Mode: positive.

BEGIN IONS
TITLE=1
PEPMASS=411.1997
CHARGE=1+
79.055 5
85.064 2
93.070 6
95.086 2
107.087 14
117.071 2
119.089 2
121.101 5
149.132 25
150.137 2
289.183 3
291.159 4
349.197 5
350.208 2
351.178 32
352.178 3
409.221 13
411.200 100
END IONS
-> C19H32NaO8+; most likely C19H32O8 as [M+Na]+. No structure assigned. Likely class: Carboxylic acids and derivatives. (p = 0.96). RT 230 s.
Peak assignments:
  411.200 = C19H32NaO8+ (precursor)
  351.178 = C17H28NaO6+ (C2H4O2 lost)
  291.159 = C17H23O4+
  149.132 = C11H17+
  121.101 = C9H13+
  117.071 = C9H9+
  95.086 = C7H11+
  93.070 = C7H9+
  85.064 = C5H9O+

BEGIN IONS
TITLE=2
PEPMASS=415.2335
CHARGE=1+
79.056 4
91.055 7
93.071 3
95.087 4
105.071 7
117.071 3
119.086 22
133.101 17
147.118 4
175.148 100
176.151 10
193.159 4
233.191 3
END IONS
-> C21H35O8+; most likely C21H34O8 as [M+H]+. No structure assigned. (p = 0.90). RT 237 s.
Peak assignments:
  175.148 = C13H19+
  147.118 = C11H15+
  133.101 = C10H13+
  119.086 = C9H11+
  105.071 = C8H9+
  91.055 = C7H7+
Candidates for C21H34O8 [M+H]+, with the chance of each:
  CC(=O)OC(C)C=CC1=C(C)CC(OC2OC(CO)C(O)C(O)C2O)CC1(C)C (in silico): 0.11
  other: 0.89

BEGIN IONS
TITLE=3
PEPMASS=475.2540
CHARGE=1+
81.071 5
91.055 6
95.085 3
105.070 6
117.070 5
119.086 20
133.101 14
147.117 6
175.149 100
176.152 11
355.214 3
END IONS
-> Ion formula probably C23H39O10+. This ion alone may not settle the call. (p = 0.78). RT 238 s.
Peak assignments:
  175.149 = C13H19+
  147.117 = C11H15+
  133.101 = C10H13+
  119.086 = C9H11+
  117.070 = C9H9+
  105.070 = C8H9+
  91.055 = C7H7+
  81.071 = C6H9+

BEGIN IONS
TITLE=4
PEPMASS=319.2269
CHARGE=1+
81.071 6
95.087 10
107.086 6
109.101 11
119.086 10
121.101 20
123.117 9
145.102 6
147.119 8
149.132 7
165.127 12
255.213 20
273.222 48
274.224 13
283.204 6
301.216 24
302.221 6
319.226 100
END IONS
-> C20H31O3+; most likely C20H30O3 as [M+H]+. No structure assigned. Likely class: Prenol lipids. (p = 0.94). RT 241 s.
Peak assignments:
  319.226 = C20H31O3+ (precursor)
  301.216 = C20H29O2+ (H2O lost)
  273.222 = C19H29O+ (CH2O2 lost)
  165.127 = C11H17O+
  149.132 = C11H17+
  145.102 = C11H13+
  123.117 = C9H15+
  121.101 = C9H13+
  119.086 = C9H11+
  109.101 = C8H13+
  107.086 = C8H11+
Candidates, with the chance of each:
  Isosteviol, CC12CCC3C(CCC4C(C)(C(=O)O)CCCC34C)(CC1=O)C2 as [M+H]+: 0.23
  Steviol, C=C1CC23CCC4C(C)(C(=O)O)CCCC4(C)C2CCC1(O)C3 as [M+H]+: 0.12
  C=C1CCC2C(C)(C(=O)O)CCCC2(C)C1CCC(=CCO)CO as [M+H-H2O]+: 0.08
  other: 0.57

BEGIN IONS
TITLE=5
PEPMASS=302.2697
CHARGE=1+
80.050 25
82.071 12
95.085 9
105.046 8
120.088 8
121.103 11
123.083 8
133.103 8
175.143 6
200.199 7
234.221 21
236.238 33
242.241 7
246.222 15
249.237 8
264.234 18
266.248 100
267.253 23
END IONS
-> Ion formula C17H36NO3+; adduct and structure open. (p = 0.92). RT 247 s.
Peak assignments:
  266.248 = C17H32NO+ (2 H2O lost)
  236.238 = C16H30N+ (CH6O3 lost)
  80.050 = C5H6N+

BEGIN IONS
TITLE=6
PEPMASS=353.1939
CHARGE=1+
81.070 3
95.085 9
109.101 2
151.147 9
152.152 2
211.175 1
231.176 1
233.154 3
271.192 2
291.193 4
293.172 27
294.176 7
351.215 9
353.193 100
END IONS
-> C17H30NaO6+; most likely C17H30O6 as [M+Na]+. No structure assigned. (p = 0.99). RT 248 s.
Peak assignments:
  353.193 = C17H30NaO6+ (precursor)
  293.172 = C15H26NaO4+ (C2H4O2 lost)
  291.193 = C16H28NaO3+ (CH2O3 lost)
  271.192 = C15H27O4+ (C2H3NaO2 lost)
  233.154 = C15H21O2+
  109.101 = C8H13+
  95.085 = C7H11+
  81.070 = C6H9+
Candidates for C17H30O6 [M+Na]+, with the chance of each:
  (3,7-diacetyloxy-2,8-dimethylnonan-5-yl) acetate, CC(=O)OC(CC(OC(C)=O)C(C)C)CC(OC(C)=O)C(C)C: 0.11
  2,2-bis(acetyloxymethyl)nonyl acetate, CCCCCCCC(COC(C)=O)(COC(C)=O)COC(C)=O: 0.11
  other: 0.78

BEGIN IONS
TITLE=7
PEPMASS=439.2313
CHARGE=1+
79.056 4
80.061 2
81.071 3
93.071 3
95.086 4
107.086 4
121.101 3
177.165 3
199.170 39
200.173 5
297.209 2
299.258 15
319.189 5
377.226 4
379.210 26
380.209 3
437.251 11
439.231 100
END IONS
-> C21H36NaO8+; most likely C21H36O8 as [M+Na]+. No structure assigned. (p = 0.94). RT 255 s.
Peak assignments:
  439.231 = C21H36NaO8+ (precursor)
  379.210 = C19H32NaO6+ (C2H4O2 lost)
  319.189 = C17H28NaO4+
  299.258 = C18H35O3+
  199.170 = C12H23O2+
  177.165 = C13H21+
  121.101 = C9H13+
  107.086 = C8H11+
  95.086 = C7H11+
  93.071 = C7H9+

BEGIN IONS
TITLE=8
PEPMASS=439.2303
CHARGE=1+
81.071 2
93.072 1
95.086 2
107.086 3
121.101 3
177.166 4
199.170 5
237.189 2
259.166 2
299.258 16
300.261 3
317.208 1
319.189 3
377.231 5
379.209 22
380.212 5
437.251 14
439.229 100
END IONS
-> C21H36NaO8+; most likely C21H36O8 as [M+Na]+. No structure assigned. (p = 0.98). RT 257 s.
Peak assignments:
  439.229 = C21H36NaO8+ (precursor)
  379.209 = C19H32NaO6+ (C2H4O2 lost)
  377.231 = C20H34NaO5+ (CH2O3 lost)
  319.189 = C17H28NaO4+
  299.258 = C18H35O3+
  259.166 = C15H24NaO2+
  199.170 = C12H23O2+
  121.101 = C9H13+
  107.086 = C8H11+
  95.086 = C7H11+

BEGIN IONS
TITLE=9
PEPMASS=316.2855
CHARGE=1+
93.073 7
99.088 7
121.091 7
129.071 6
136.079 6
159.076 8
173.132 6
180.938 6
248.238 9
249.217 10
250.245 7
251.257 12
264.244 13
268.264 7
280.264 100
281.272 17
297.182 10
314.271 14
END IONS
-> Ion formula C18H38NO3+; adduct and structure open. (p = 0.93). RT 260 s.
Peak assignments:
  280.264 = C18H34NO+ (2 H2O lost)
  268.264 = C17H34NO+ (CH4O2 lost)
  248.238 = C17H30N+ (CH8O3 lost)
  173.132 = C13H17+
Candidates, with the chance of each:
  FA 18:1+1O, CCCCCCCCC1OC1CCCCCCCC(=O)O as [M+NH4]+: 0.18
  Prosopine, CC(O)CCCCCCCCCCC1CCC(O)C(CO)N1 as [M+H]+: 0.06
  other: 0.76

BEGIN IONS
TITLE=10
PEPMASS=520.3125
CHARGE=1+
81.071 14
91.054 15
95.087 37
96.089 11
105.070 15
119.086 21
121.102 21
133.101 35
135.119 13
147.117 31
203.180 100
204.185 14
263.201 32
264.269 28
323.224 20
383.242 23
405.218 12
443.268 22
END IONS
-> Ion formula C25H46NO10+; adduct and structure open. (p = 0.99). RT 261 s.
Peak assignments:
  383.242 = C21H35O6+
  323.224 = C19H31O4+
  264.269 = C18H34N+
  263.201 = C17H27O2+
  203.180 = C15H23+
  147.117 = C11H15+
  133.101 = C10H13+
  121.102 = C9H13+
  119.086 = C9H11+
  105.070 = C8H9+
  95.087 = C7H11+
  91.054 = C7H7+
  81.071 = C6H9+

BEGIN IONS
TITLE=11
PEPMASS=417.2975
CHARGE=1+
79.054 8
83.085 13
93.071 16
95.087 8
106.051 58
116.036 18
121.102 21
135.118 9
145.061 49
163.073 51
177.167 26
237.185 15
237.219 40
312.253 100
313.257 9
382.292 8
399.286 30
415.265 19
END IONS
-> C21H41N2O6+; most likely C21H40N2O6 as [M+H]+. No structure assigned. (p = 0.91). RT 263 s.
Peak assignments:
  399.286 = C21H39N2O5+ (H2O lost)
  312.253 = C18H34NO3+
  237.185 = C15H25O2+
  145.061 = C5H9N2O3+
  135.118 = C10H15+
  121.102 = C9H13+
  116.036 = C7H4N2+•
  106.051 = C3H8NO3+
  95.087 = C7H11+
  93.071 = C7H9+
  83.085 = C6H11+
  79.054 = C6H7+
Candidates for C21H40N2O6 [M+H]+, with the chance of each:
  CCCCCCCCCCCCCC(O)CC(=O)NCC(=O)NC(CO)C(=O)O (in silico): 0.13
  CC(C)CCCCCCCCCCC(O)CC(=O)NCC(=O)NC(CO)C(=O)O (in silico): 0.05
  other: 0.82

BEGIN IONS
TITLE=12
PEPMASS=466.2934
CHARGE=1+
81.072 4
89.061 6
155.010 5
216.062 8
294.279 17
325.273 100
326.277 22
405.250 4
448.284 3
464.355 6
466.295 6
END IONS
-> LPE 17:1, C22H44NO7P, [M+H]+; lysophosphatidylethanolamine by its class-specific fragments. RT 270 s.
Peak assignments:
  466.295 = C22H45NO7P+ (precursor)
  325.273 = C20H37O3+
  294.279 = C19H36NO+
  155.010 = C3H8O5P+

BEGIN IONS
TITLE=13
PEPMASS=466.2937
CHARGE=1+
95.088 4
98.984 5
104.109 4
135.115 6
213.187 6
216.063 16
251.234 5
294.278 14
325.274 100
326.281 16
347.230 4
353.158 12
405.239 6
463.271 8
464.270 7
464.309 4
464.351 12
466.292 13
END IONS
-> Level 3: LPE 17:1 | C22H44NO7P | [M+H]+. The chain is known only by its carbons and double bonds. RT 272 s.
Peak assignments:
  466.292 = C22H45NO7P+ (precursor)
  325.274 = C20H37O3+
  216.063 = C5H15NO6P+
  98.984 = H4O4P+

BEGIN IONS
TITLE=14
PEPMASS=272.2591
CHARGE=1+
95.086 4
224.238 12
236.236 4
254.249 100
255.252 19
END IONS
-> C16H34NO2+; most likely C16H33NO2 as [M+H]+. No structure assigned. (p = 0.97). RT 273 s.
Peak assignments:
  254.249 = C16H32NO+ (H2O lost)
  224.238 = C15H30N+ (CH4O2 lost)

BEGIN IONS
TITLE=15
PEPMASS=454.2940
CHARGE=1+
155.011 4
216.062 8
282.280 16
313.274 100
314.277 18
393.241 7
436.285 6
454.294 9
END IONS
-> Fragments are those of a lysophosphatidylethanolamine. Mass fits LPE 16:0, C21H44NO7P, as [M+H]+. RT 275 s.
Peak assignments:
  454.294 = C21H45NO7P+ (precursor)
  393.241 = C19H38O6P+ (C2H7NO lost)
  313.274 = C19H37O3+
  282.280 = C18H36NO+

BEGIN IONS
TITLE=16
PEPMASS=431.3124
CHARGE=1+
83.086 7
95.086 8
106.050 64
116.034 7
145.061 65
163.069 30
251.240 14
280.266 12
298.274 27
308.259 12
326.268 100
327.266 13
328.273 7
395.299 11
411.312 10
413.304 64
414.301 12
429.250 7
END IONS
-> C22H43N2O6+; most likely C22H42N2O6 as [M+H]+. No structure assigned. Likely class: Carboxylic acids and derivatives. (p = 0.96). RT 277 s.
Peak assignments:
  327.266 = C18H35N2O3+
  326.268 = C19H36NO3+
  308.259 = C19H34NO2+
  298.274 = C18H36NO2+
  145.061 = C5H9N2O3+
  116.034 = C4H6NO3+
  106.050 = C3H8NO3+
  95.086 = C7H11+
  83.086 = C6H11+
Candidates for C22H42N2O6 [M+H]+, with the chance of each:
  N-3-hydroxy-13-methyl-hexadecanoyl glycyl-serine, CC(C)CCCCCCCCCCCC(O)CC(=O)NCC(=O)NC(CO)C(=O)O: 0.46
  CCCCCCCCCCCCCCC(O)CC(=O)NCC(=O)NC(CO)C(=O)O (in silico): 0.04
  other: 0.50

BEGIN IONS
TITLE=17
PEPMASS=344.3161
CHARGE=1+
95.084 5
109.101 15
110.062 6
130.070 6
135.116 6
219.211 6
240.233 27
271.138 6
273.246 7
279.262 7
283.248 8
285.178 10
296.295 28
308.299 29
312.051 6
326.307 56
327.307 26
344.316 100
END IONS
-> Ion formula C20H42NO3+; adduct and structure open. (p = 0.99). RT 278 s.
Peak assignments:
  344.316 = C20H42NO3+ (precursor)
  326.307 = C20H40NO2+ (H2O lost)
  296.295 = C19H38NO+ (CH4O2 lost)
  240.233 = C15H30NO+
  109.101 = C8H13+

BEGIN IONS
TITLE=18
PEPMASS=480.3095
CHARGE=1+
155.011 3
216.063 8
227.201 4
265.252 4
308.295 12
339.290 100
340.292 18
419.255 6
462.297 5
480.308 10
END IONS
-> lysophosphatidylethanolamine; LPE 18:1; C23H46NO7P; [M+H]+. Double-bond position and branching are not determined. RT 286 s.
Peak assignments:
  480.308 = C23H47NO7P+ (precursor)
  462.297 = C23H45NO6P+ (H2O lost)
  419.255 = C21H40O6P+ (C2H7NO lost)
  339.290 = C21H39O3+
  308.295 = C20H38NO+
  216.063 = C5H15NO6P+

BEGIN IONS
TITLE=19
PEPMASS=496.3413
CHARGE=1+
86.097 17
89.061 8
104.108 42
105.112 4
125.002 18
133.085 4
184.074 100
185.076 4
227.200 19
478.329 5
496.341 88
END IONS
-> lysophosphatidylcholine; LPC 16:0; C24H50NO7P; [M+H]+. The spectrum gives chain length, not branching or attachment site. RT 288 s.
Peak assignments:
  496.341 = C24H51NO7P+ (precursor)
  478.329 = C24H49NO6P+ (H2O lost)
  227.200 = C14H27O2+
  184.074 = C5H15NO4P+
  104.108 = C5H14NO+
  86.097 = C5H12N+

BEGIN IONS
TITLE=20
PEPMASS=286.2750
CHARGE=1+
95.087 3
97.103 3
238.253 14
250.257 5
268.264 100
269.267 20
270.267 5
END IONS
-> Lipid SPB 17:1;O2 (C17H35NO2, [M+H]+), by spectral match. Compound class: sphingoid base. RT 299 s.
Peak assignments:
  268.264 = C17H34NO+ (H2O lost)
  238.253 = C16H32N+ (CH4O2 lost)

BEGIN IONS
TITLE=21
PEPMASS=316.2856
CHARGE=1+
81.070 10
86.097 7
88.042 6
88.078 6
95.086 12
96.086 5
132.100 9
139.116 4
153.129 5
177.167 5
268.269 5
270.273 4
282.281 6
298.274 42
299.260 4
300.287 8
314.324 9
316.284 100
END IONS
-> Ion formula C18H38NO3+; adduct and structure open. (p = 0.95). RT 307 s.
Peak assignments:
  316.284 = C18H38NO3+ (precursor)
  299.260 = C18H35O3+ (NH3 lost)
  298.274 = C18H36NO2+ (H2O lost)
  95.086 = C7H11+
  86.097 = C5H12N+
  81.070 = C6H9+

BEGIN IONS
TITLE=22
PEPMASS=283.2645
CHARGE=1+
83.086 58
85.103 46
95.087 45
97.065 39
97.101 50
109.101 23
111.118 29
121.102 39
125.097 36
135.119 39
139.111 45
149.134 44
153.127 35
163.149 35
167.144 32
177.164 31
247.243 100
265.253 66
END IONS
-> Ion formula C18H35O2+; adduct and structure open. (p = 1.00). RT 315 s.
Peak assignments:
  265.253 = C18H33O+ (H2O lost)
  247.243 = C18H31+ (2 H2O lost)
  167.144 = C11H19O+
  153.127 = C10H17O+
  149.134 = C11H17+
  139.111 = C9H15O+
  125.097 = C8H13O+
  111.118 = C8H15+
  109.101 = C8H13+
  97.101 = C7H13+
  97.065 = C6H9O+
  83.086 = C6H11+

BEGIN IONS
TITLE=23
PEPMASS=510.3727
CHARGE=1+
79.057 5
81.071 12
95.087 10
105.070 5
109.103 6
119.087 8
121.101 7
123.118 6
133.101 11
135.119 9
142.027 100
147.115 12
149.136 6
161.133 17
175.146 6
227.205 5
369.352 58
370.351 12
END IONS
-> Level 2: C29H52NO4P | [M+H]+ | C12CCC3(C)C(C(C)CCCC(C)C)CCC3C1CC=C1CC(OP(=O)(O)OCCN)CCC12C. RT 392 s.
Peak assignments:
  369.352 = C27H45+
  161.133 = C12H17+
  142.027 = C2H9NO4P+
  133.101 = C10H13+
  123.118 = C9H15+
  121.101 = C9H13+
  105.070 = C8H9+

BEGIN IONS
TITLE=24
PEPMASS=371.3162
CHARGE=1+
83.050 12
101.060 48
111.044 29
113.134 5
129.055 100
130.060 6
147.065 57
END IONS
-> Formula C22H42O4, ion [M+H]+. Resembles Di(2-ethylhexyl) adipate (CCCCC(CC)COC(=O)CCCCC(=O)OCC(CC)CCCC) but not peak for peak; possibly an isomer. Compound class: Lipids and lipid-like molecules > Fatty Acyls. RT 446 s.
Peak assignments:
  147.065 = C6H11O4+
  129.055 = C6H9O3+
  111.044 = C6H7O2+
  101.060 = C5H9O2+
  83.050 = C5H7O+

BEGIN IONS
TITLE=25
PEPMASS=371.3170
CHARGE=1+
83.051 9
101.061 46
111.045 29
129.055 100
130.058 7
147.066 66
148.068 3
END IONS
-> C22H42O4, [M+H]+: Di(2-ethylhexyl) adipate or an isomer (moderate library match). CCCCC(CC)COC(=O)CCCCC(=O)OCC(CC)CCCC. (Lipids and lipid-like molecules / Fatty Acyls). RT 447 s.
Peak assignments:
  147.066 = C6H11O4+
  129.055 = C6H9O3+
  111.045 = C6H7O2+
  101.061 = C5H9O2+

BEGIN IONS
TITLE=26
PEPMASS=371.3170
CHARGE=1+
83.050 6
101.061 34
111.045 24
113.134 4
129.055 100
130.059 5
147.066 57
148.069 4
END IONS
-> Formula C22H42O4, ion [M+H]+. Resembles Di(2-ethylhexyl) adipate (CCCCC(CC)COC(=O)CCCCC(=O)OCC(CC)CCCC) but not peak for peak; possibly an isomer. Compound class: Lipids and lipid-like molecules > Fatty Acyls. RT 448 s.
Peak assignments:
  147.066 = C6H11O4+
  129.055 = C6H9O3+
  111.045 = C6H7O2+
  101.061 = C5H9O2+

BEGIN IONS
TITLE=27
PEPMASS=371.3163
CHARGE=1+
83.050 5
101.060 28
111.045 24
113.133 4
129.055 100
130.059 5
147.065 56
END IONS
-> Putatively Di(2-ethylhexyl) adipate (C22H42O4, [M+H]+): CCCCC(CC)COC(=O)CCCCC(=O)OCC(CC)CCCC. Belongs to Fatty Acyls. RT 448 s.
Peak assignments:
  147.065 = C6H11O4+
  129.055 = C6H9O3+
  111.045 = C6H7O2+
  101.060 = C5H9O2+

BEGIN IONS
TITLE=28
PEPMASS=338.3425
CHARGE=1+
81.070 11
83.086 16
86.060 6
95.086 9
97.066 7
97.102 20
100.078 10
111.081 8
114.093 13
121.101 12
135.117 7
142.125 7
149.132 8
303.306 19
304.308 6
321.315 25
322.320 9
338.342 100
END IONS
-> C22H44NO+; most likely C22H43NO as [M+H]+. No structure assigned. Likely class: Fatty Acyls. (p = 0.96). RT 457 s.
Peak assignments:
  338.342 = C22H44NO+ (precursor)
  321.315 = C22H41O+ (NH3 lost)
  303.306 = C22H39+ (H2O + NH3 lost)
  149.132 = C11H17+
  135.117 = C10H15+
  121.101 = C9H13+
  111.081 = C7H11O+
  97.102 = C7H13+
  97.066 = C6H9O+
  95.086 = C7H11+
  86.060 = C4H8NO+
  83.086 = C6H11+
  81.070 = C6H9+

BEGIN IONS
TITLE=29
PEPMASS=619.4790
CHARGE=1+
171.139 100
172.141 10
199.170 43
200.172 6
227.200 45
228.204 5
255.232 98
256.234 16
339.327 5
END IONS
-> Ion formula C34H67O9+; adduct and structure open. This ion alone may not settle the call. (p = 0.95). RT 460 s.
Peak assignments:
  339.327 = C22H43O2+
  255.232 = C16H31O2+
  227.200 = C14H27O2+
  199.170 = C12H23O2+
  171.139 = C10H19O2+

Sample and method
Species: Homo sapiens
Acquired on: maXis
Study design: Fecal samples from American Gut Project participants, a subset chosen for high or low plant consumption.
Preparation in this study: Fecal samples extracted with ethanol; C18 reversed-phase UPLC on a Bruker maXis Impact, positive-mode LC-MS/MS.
Method: C18 RP-UPLC, Bruker maXis Impact, positive mode
Material: feces
Extract: ethanol
Project: AGP high/low plant consumption subset
